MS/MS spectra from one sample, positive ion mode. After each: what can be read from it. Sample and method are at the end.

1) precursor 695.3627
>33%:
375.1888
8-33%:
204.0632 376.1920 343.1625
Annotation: Unknown. Elutes at 199 s.

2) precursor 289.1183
>33%:
289.1179 [precursor] 271.1074 [C15H15N2O3+ (loss of H2O)] 229.0968 [C13H13N2O2+ (loss of C2H4O2)]
8-33%:
230.1052 [C13H14N2O2+•] 225.1230
<8%:
90.9765 243.1125 [C14H15N2O2+ (loss of CH2O2)] 98.0599 [C5H8NO+ (loss of C10H9NO3)] 144.0478 272.0914 [C15H14NO4+ (loss of NH3)] 272.1111 91.8890 169.0861 [C9H13O3+ (loss of C6H4N2O)] 81.0335 [C5H5O+] 245.1284 [C14H17N2O2+ (loss of CO2)] 119.0857 [C9H11+ (loss of C6H6N2O4)] 123.0442 [C7H7O2+ (loss of C8H10N2O2)] 154.0862 [C8H12NO2+ (loss of C7H5NO2)]
Annotation: Composition C15H17N2O4+; not identified further. Elutes at 162 s.

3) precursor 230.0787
>33%:
230.0786 [precursor]
8-33%:
133.1014 [C10H13+ (loss of CNNaO3)] 151.1117
<8%:
119.0856 [C9H11+ (loss of C2H2NNaO3)] 135.1169 211.1329 126.0914 [C7H12NO+ (loss of C4HNaO2)] 193.1227 81.0700 [C6H9+ (loss of C5H4NNaO3)] 155.0703 [C8H11O3+ (loss of C3H2NNa)] 83.0855 [C6H11+ (loss of C5H2NNaO3)] 93.0699 [C7H9+ (loss of C4H4NNaO3)] 123.0804 [C8H11O+ (loss of C3H2NNaO2)] 147.1170 107.0857 [C8H11+ (loss of C3H2NNaO3)] 97.0647 [C6H9O+ (loss of C5H4NNaO2)] 109.0648 [C7H9O+ (loss of C4H4NNaO2)] 95.0854 [C7H11+ (loss of C4H2NNaO3)]
Annotation: Composition C11H13NNaO3+; not identified further. Another ion of the same compound would help confirm this. Elutes at 160 s.

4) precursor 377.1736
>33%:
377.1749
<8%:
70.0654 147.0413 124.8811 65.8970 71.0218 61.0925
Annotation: No annotation. Elutes at 118 s.

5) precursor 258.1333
>33%:
166.0863 [C9H12NO2+ (loss of C3H8O3)] 100.0757 [C5H10NO+ (loss of C7H10O4)] 222.1123 [C12H16NO3+ (loss of 2 H2O)] 212.0707
8-33%:
194.0814 [C10H12NO3+ (loss of C2H8O2)] 84.9599 212.0920 [C10H14NO4+ (loss of C2H6O)] 113.0236 [C5H5O3+ (loss of C7H15NO2)] 236.0237 240.1227 [C12H18NO4+ (loss of H2O)] 91.8882 70.0655 [C4H8N+ (loss of C8H12O5)] 258.1350 [precursor] 138.0916 [C8H12NO+ (loss of C4H8O4)] 242.1181 118.0865 [C5H12NO2+ (loss of C7H8O3)] 223.0968 [C12H15O4+ (loss of H2O + NH3)] 85.0285 [C4H5O2+ (loss of C8H15NO3)]
Annotation: Likely formula C12H19NO5 ([M+H]+, ion C12H20NO5+). Elutes at 148 s.

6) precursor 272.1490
>33%:
226.1071 [C11H16NO4+ (loss of C2H6O)] 180.0655 152.0706 [C8H10NO2+ (loss of C5H12O3)] 124.0758 [C7H10NO+ (loss of C6H12O4)]
8-33%:
110.0601 [C6H8NO+ (loss of C7H14O4)] 208.0968 [C11H14NO3+ (loss of C2H8O2)] 138.0552 [C7H8NO2+ (loss of C6H14O3)] 198.0762 [C9H12NO4+ (loss of C4H10O)] 107.0491 [C7H7O+ (loss of C6H15NO4)] 170.0812 [C8H12NO3+ (loss of C5H10O2)] 227.1106 162.0548 181.0691
<8%:
136.0759 [C8H10NO+ (loss of C5H12O4)] 134.0602 [C8H8NO+ (loss of C5H14O4)] 198.1128 [C10H16NO3+ (loss of C3H6O2)] 153.0738 166.0861 [C9H12NO2+ (loss of C4H10O3)]
Annotation: Likely formula C13H21NO5 ([M+H]+, ion C13H22NO5+). Elutes at 162 s.

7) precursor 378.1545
>33%:
315.1224 [C18H19O5+ (loss of CH5NO2)] 255.1013 [C16H15O3+ (loss of C3H9NO4)] 297.1118 [C18H17O4+ (loss of CH7NO3)] 107.0491 [C7H7O+]
8-33%:
325.1067 [C19H17O5+ (loss of 2 H2O + NH3)] 223.0753 316.1260 256.1049 298.1159 283.0957 [C17H15O4+ (loss of C2H9NO3)] 219.0647 [C12H11O4+ (loss of C7H13NO3)] 123.0440 [C7H7O2+] 147.0441 [C9H7O2+] 307.0972 [C19H15O4+ (loss of H9NO3)] 121.0649 [C8H9O+] 237.0755 [C12H13O5+ (loss of C7H11NO2)] 231.0652 [C13H11O4+ (loss of C6H13NO3)] 137.0600 [C8H9O2+]
Annotation: Likely formula C19H20O7 ([M+NH4]+, ion C19H24NO7+). Elutes at 192 s.

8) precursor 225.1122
>33%:
119.0856 [C9H11+ (loss of C3H6O4)] 179.1067 [C11H15O2+ (loss of CH2O2)] 148.0758 165.0910 [C10H13O2+ (loss of C2H4O2)]
8-33%:
161.0960 [C11H13O+ (loss of CH2O2 + H2O)] 137.0963 [C9H13O+ (loss of C3H4O3)] 133.1013 [C10H13+ (loss of C2H4O4)] 149.0961 [C10H13O+ (loss of C2H4O3)] 167.1066 [C10H15O2+ (loss of C2H2O2)] 121.1013 [C9H13+ (loss of C3H4O4)] 91.0542 [C7H7+ (loss of C5H10O4)] 120.0890 163.1116 [C11H15O+ (loss of CH2O3)] 145.1013 [C11H13+ (loss of CH4O4)] 107.0855 [C8H11+ (loss of C4H6O4)] 189.0912 [C12H13O2+ (loss of 2 H2O)] 147.0806 [C10H11O+ (loss of C2H6O3)]
<8%:
117.0699 [C9H9+ (loss of C3H8O4)]
Annotation: Composition C12H17O4+; not identified further. Elutes at 159 s.

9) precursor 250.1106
>33%:
122.0271 [C3H8NO2S+ (loss of C7H12O2)] 164.0375 [C5H10NO3S+ (loss of C5H10O)]
8-33%:
69.0701 [C5H9+ (loss of C5H11NO4S)] 76.0217 [C2H6NS+ (loss of C8H14O4)] 118.0322 [C4H8NOS+ (loss of C6H12O3)]
<8%:
146.0271 [C5H8NO2S+ (loss of C5H12O2)] 250.1071 124.0229 192.1022 111.0440 [C6H7O2+ (loss of C4H13NO2S)]
Annotation: Likely formula C10H19NO4S ([M+H]+, ion C10H20NO4S+). Elutes at 110 s.
Ranked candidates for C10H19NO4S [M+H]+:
- 0.17 N-acetylfelinine*, CC(=O)NC(CSC(C)(C)CCO)C(=O)O
- 0.04 CC(=O)NC(CSCCC(C)(C)O)C(=O)O
- 0.79 none of these

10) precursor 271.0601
>33%:
271.0598 [precursor]
8-33%:
139.0392 [C7H7O3+ (loss of C8H4O2)] 163.0388 [C9H7O3+ (loss of C6H4O2)]
<8%:
111.0440 137.0235 [C7H5O3+ (loss of C8H6O2)] 215.0702 [C13H11O3+ (loss of C2O2)] 123.0441 [C7H7O2+ (loss of C8H4O3)] 135.0441 [C8H7O2+ (loss of C7H4O3)] 225.0544 [C14H9O3+ (loss of CH2O2)] 95.0855 107.0492 [C7H7O+ (loss of C8H4O4)] 86.0964 243.0653 [C14H11O4+ (loss of CO)] 116.0705 123.0806 91.8885 109.1012 197.0788
Annotation: Level 4: C15H11O5+. Elutes at 186 s.

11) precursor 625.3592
>33%:
344.1725 [C19H24N2O4+•] 468.2485 [C26H34N3O5+ (loss of C8H15NO2)] 343.1650 [C19H23N2O4+] 301.1541 [C17H21N2O3+]
8-33%:
469.2524 345.1759 302.1574 329.1489 [C18H21N2O4+] 83.0855 [C6H11+] 126.0914 [C7H12NO+] 593.3311 231.1127 [C13H15N2O2+] 180.1019 [C10H14NO2+] 89.0595
<8%:
289.1540 [C16H21N2O3+] 55.0546 [C4H7+] 273.1595 [C16H21N2O2+] 70.0653 [C4H8N+]
Annotation: Likely formula C34H48N4O7 ([M+H]+, ion C34H49N4O7+). Class: Tetrapyrroles and derivatives. Elutes at 202 s.

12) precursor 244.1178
>33%:
86.0964 [C5H12N+ (loss of C6H6O5)]
8-33%:
198.0764 [C9H12NO4+ (loss of C2H6O)] 180.0656 [C9H10NO3+ (loss of C2H8O2)] 152.0706 [C8H10NO2+ (loss of C3H8O3)] 109.0649 [C7H9O+ (loss of C4H9NO4)] 226.1072 [C11H16NO4+ (loss of H2O)] 124.0759 [C7H10NO+ (loss of C4H8O4)]
<8%:
81.0700 [C6H9+ (loss of C5H9NO5)] 138.0551 [C7H8NO2+ (loss of C4H10O3)] 132.1020 [C6H14NO2+ (loss of C5H4O3)] 199.1807
Annotation: Likely formula C11H17NO5 ([M+H]+, ion C11H18NO5+). Elutes at 121 s.

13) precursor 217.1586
>33%:
119.0856 [C9H11+ (loss of C6H10O)]
8-33%:
217.1586 [precursor] 121.1013 [C9H13+ (loss of C6H8O)] 135.1169 [C10H15+ (loss of C5H6O)] 120.0890 161.0960 [C11H13O+ (loss of C4H8)]
<8%:
157.1011 [C12H13+ (loss of C3H8O)] 135.0806 [C9H11O+ (loss of C6H10)] 199.1478 [C15H19+ (loss of H2O)] 107.0855 [C8H11+ (loss of C7H10O)]
Annotation: Composition C15H21O+; not identified further. Class: Prenol lipids. Elutes at 202 s.

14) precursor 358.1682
>33%:
358.1680 [precursor]
8-33%:
340.1574 [C17H26NO4S+ (loss of H2O)]
<8%:
153.0911 [C9H13O2+] 214.1074 [C10H16NO4+ (loss of C7H12OS)] 312.1627 [C16H26NO3S+ (loss of CH2O2)] 86.0963 [C5H12N+] 128.1073 [C7H14NO+] 112.0758 [C6H10NO+] 89.0596 135.0806 [C9H11O+] 70.0653 [C4H8N+] 107.0492 [C7H7O+] 81.0336 [C5H5O+] 107.0854 [C8H11+] 116.0706 [C5H10NO2+] 72.0810 [C4H10N+] 84.0807 [C5H10N+] 177.0730 [C11H13S+ (loss of C6H15NO5)]
Annotation: Precursor ion composition C17H28NO5S+; no structure assigned. Elutes at 147 s.

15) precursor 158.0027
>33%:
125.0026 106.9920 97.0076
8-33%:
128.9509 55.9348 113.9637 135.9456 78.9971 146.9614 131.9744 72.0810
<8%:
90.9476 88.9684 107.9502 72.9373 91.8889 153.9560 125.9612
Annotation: No annotation. Elutes at 188 s.

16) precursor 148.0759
>33%:
148.0758 [precursor]
8-33%:
106.0652 [C7H8N+ (loss of C2H2O)]
<8%:
130.0654 [C9H8N+ (loss of H2O)] 120.0808 [C8H10N+ (loss of CO)] 107.0685 94.0651 [C6H8N+ (loss of C3H2O)]
Annotation: Likely formula C9H9NO ([M+H]+, ion C9H10NO+). Elutes at 172 s.
Ranked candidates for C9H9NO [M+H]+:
- 0.49 O=C1CCc2ccccc2N1
- 0.51 none of these

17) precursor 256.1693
>33%:
167.0855 [C13H11+ (loss of C4H11NO)]
8-33%:
168.0888 123.0441 228.1017 182.0966 [C13H12N+ (loss of C4H10O)]
<8%:
163.0388
Annotation: Composition C17H22NO+; not identified further. Class: Benzene and substituted derivatives. Elutes at 203 s.

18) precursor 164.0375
>33%:
122.0271 [C3H8NO2S+ (loss of C2H2O)] 76.0218 [C2H6NS+ (loss of C3H4O3)]
8-33%:
139.9825 116.9662 105.0006 [C3H5O2S+ (loss of C2H5NO)] 118.0322 [C4H8NOS+ (loss of CH2O2)] 140.9821
<8%:
142.9783 141.9790 164.0342 142.9671 141.9705 84.9597 58.9954 [C2H3S+ (loss of C3H7NO3)] 118.9633 86.9900 [C3H3OS+ (loss of C2H7NO2)] 107.0491 141.0252
Annotation: Likely formula C5H9NO3S ([M+H]+, ion C5H10NO3S+). Elutes at 112 s.
Ranked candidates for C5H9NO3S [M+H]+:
- 0.45 N-acetyl-l-cysteine, CC(=O)NC(CS)C(=O)O
- 0.05 S-Acetyl-Cysteine, CC(=O)SCC(N)C(=O)O
- 0.50 none of these

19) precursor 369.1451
>33%:
188.0707 [C11H10NO2+ (loss of C9H11NO3)] 159.0916 [C10H11N2+]
8-33%:
205.0972 [C11H13N2O2+ (loss of C9H8O3)] 123.0442 [C7H7O2+] 146.0602 [C9H8NO+] 180.0655 [C9H10NO3+ (loss of C11H11NO2)] 323.1390 [C19H19N2O3+ (loss of CH2O2)] 189.0737 130.0653 [C9H8N+] 126.0918 [C7H12NO+]
<8%:
86.0964 [C5H12N+] 226.1072 [C11H16NO4+ (loss of C9H5NO)] 351.2142 137.0599 [C8H9O2+] 348.2287 182.1180 [C10H16NO2+ (loss of C10H5NO3)] 208.0972 [C11H14NO3+ (loss of C9H7NO2)] 55.0547 [C4H7+]
Annotation: Likely formula C20H20N2O5 ([M+H]+, ion C20H21N2O5+). Class: Carboxylic acids and derivatives. Elutes at 196 s.
Ranked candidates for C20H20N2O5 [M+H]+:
- 0.15 O=C(CCc1ccc(O)c(O)c1)NC(Cc1c[nH]c2ccccc12)C(=O)O (in silico)
- 0.85 none of these

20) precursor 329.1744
>33%:
147.0442 [C9H7O2+ (loss of C11H18O2)] 329.1742 [precursor] 149.0598 [C9H9O2+ (loss of C11H16O2)] 163.0753 [C10H11O2+ (loss of C10H14O2)] 123.0442 [C7H7O2+]
8-33%:
213.0911 [C14H13O2+ (loss of C6H12O2)] 293.1530 [C20H21O2+ (loss of 2 H2O)] 295.0964 313.1062 145.0649 [C10H9O+ (loss of C10H16O3)] 86.0964 121.0650 [C8H9O+] 119.0857 [C9H11+] 272.0766 107.0492 [C7H7O+] 148.0476 131.0495 [C9H7O+ (loss of C11H18O3)] 294.1571
Annotation: Precursor ion composition C20H25O4+; no structure assigned. Elutes at 179 s.

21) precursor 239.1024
>33%:
222.0759 [C11H12NO4+ (loss of NH3)]
8-33%:
223.0793 122.0237 [C6H4NO2+ (loss of C5H11NO2)] 101.0597 [C5H9O2+ (loss of C6H6N2O2)]
<8%:
221.1280 239.1024 [precursor] 175.1230
Annotation: Composition C11H15N2O4+; not identified further. Elutes at 139 s.

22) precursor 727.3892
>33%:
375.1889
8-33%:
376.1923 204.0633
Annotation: No annotation. Elutes at 199 s.

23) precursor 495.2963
>33%:
495.2964 [precursor] 112.1121 [C7H14N+] 100.0757 [C5H10NO+] 84.0808 [C5H10N+] 155.1179 [C8H15N2O+]
8-33%:
466.2694 [C27H36N3O4+ (loss of CH3N)] 225.0907 [C15H13O2+] 98.0964 [C6H12N+] 129.1387 [C7H17N2+] 478.2683 452.2548 [C26H34N3O4+ (loss of C2H5N)] 271.0966 [C16H15O4+] 58.0655 [C3H8N+] 56.0499 [C3H6N+] 213.0912 [C14H13O2+] 467.2731
<8%:
113.0709 [C5H9N2O+] 253.0861 [C16H13O3+]
Annotation: Likely formula C28H38N4O4 ([M+H]+, ion C28H39N4O4+). Elutes at 142 s.
Ranked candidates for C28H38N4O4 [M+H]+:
- 0.17 O=C1CC2NCCCNCCCCN(CCCN1)C(=O)CCc1ccc(O)c(c1)Oc1ccc2cc1 (in silico)
- 0.03 O=C1CC2NCCCNCCCCN(CCCN1)C(=O)C(Cc1ccc(O)cc1)c1cc2ccc1O (in silico)
- 0.80 none of these

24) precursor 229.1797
>33%:
99.0804 [C6H11O+ (loss of C7H14O2)]
8-33%:
211.1691 [C13H23O2+ (loss of H2O)] 109.1012 [C8H13+ (loss of C5H12O3)] 155.1068 [C9H15O2+ (loss of C4H10O)] 95.0857 [C7H11+ (loss of C6H14O3)] 116.0708 70.0656 175.1486 [C13H19+ (loss of 3 H2O)] 137.0962 121.0649 [C8H9O+ (loss of C5H16O2)] 100.0840 86.0964 71.0495 [C4H7O+ (loss of C9H18O2)] 193.1592 [C13H21O+ (loss of 2 H2O)] 95.0493 [C6H7O+ (loss of C7H18O2)] 99.0442 [C5H7O2+ (loss of C8H18O)] 135.1173 [C10H15+ (loss of C3H10O3)] 84.9598
Annotation: Precursor ion composition C13H25O3+; no structure assigned. Elutes at 110 s.

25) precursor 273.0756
>33%:
273.0757 [precursor] 139.0392 [C7H7O3+ (loss of C8H6O2)] 163.0388 [C9H7O3+ (loss of C6H6O2)]
8-33%:
111.0441 [C6H7O2+ (loss of C9H6O3)] 135.0442 [C8H7O2+ (loss of C7H6O3)] 123.0441 [C7H7O2+ (loss of C8H6O3)] 137.0235 [C7H5O3+ (loss of C8H8O2)] 107.0492 [C7H7O+ (loss of C8H6O4)]
<8%:
140.0424 164.0423 137.0601 [C8H9O2+ (loss of C7H4O3)] 245.0807 [C14H13O4+ (loss of CO)] 233.0755 95.0855 81.0700 93.0335 [C6H5O+ (loss of C9H8O4)] 100.0757 86.0965
Annotation: Level 3: related to the [M+H]+ ion of Dihydrodaidzein, O=C1c2ccc(O)cc2OCC1c1ccc(O)cc1, with +O (+15.9949 Da). So [M+H]+ of C15H12O5. Treat the relationship as a lead only. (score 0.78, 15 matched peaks). Elutes at 184 s.

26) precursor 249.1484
>33%:
119.0857 [C9H11+ (loss of C6H10O3)]
8-33%:
157.1012 [C12H13+ (loss of C3H8O3)] 150.1279 185.1326 [C14H17+ (loss of CH2O2 + H2O)] 231.1377 [C15H19O2+ (loss of H2O)] 203.1432 [C14H19O+ (loss of CH2O2)] 204.1019 120.0890
<8%:
143.0856 [C11H11+ (loss of C4H10O3)] 95.0855 [C7H11+ (loss of C8H10O3)] 115.0392 [C5H7O3+ (loss of C10H14)] 107.0856 [C8H11+ (loss of C7H10O3)] 87.0441 [C4H7O2+ (loss of C11H14O)] 139.0757 [C8H11O2+ (loss of C7H10O)] 249.1475 [precursor] 93.0698 [C7H9+ (loss of C8H12O3)] 81.0699 [C6H9+ (loss of C9H12O3)] 135.1171 [C10H15+ (loss of C5H6O3)]
Annotation: Composition C15H21O3+; not identified further. Elutes at 171 s.

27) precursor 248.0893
>33%:
135.1170 [C10H15+ (loss of CNNaO4)]
8-33%:
248.0893 [precursor] 195.1382 136.1204 177.1274 133.1014 [C10H13+ (loss of CH2NNaO4)]
<8%:
124.0871 118.0863 [C5H12NO2+ (loss of C6H3NaO2)] 149.1326
Annotation: Composition C11H15NNaO4+; not identified further. Another ion of the same compound would help confirm this. Elutes at 156 s.

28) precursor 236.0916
>33%:
162.0548 [C9H8NO2+ (loss of C3H6O2)]
8-33%:
190.0501 [C10H8NO3+ (loss of C2H6O)] 163.0582 179.1068
<8%:
236.0910 [precursor]
Annotation: Likely formula C12H13NO4 ([M+H]+, ion C12H14NO4+). Elutes at 183 s.

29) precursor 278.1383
>33%:
278.1385 [precursor] 260.1279 [C15H18NO3+ (loss of H2O)]
8-33%:
114.0550 [C5H8NO2+ (loss of C10H12O2)] 232.1331 [C14H18NO2+ (loss of CH2O2)] 149.0233 [C8H5O3+ (loss of C7H15NO)] 261.1316 70.0654 [C4H8N+] 85.0285 [C4H5O2+ (loss of C11H15NO2)]
<8%:
216.1019 [C13H14NO2+ (loss of C2H6O2)] 101.0598 [C5H9O2+ (loss of C10H11NO2)] 80.9479 155.1973 180.0864 143.0704 [C7H11O3+ (loss of C8H9NO)] 113.0596 [C6H9O2+ (loss of C9H11NO2)] 226.0369 71.0859 [C5H11+] 98.0967 [C6H12N+ (loss of C9H8O4)]
Annotation: Likely formula C15H19NO4 ([M+H]+, ion C15H20NO4+). Elutes at 118 s.

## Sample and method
Source: Homo sapiens
Mass spectrometer: Q Exactive
Study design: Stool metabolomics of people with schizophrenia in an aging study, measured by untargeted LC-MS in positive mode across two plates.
This injection: method: positive mode, Q Exactive; clinical group: schizophrenia; material: stool
Title: Schizophrenia and aging study
MassIVE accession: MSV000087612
